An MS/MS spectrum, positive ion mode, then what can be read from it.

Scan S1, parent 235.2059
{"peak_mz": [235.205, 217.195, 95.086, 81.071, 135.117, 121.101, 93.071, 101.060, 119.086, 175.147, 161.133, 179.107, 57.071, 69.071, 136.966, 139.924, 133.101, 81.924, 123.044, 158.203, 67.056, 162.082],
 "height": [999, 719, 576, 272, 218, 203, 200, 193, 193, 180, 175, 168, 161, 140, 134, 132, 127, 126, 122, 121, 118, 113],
 "annotation": ["C16H27O+ precursor", "C16H25+ loss of H2O", "C7H11+", "C6H9+", "C10H15+", "C9H13+", "C7H9+", "", "C9H11+", "", "C12H17+ loss of C4H10O", "", "C4H9+", "C5H9+", "", "", "C10H13+", "", "", "", "C5H7+", ""]}
-> Composition C16H27O+; not identified further. (p = 0.99). RT 1002 s.

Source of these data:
Organism: Mus musculus
Instrument: Q-Exactive
Preparation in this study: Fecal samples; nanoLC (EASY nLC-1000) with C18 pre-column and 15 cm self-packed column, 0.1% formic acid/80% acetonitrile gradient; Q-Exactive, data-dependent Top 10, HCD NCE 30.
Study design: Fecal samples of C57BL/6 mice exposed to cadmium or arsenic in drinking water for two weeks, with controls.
Medium: drinking water
Material: feces
Method: nanoLC Q-Exactive positive DDA
Strain: C57BL/6
Time: 2 weeks exposure
Dataset: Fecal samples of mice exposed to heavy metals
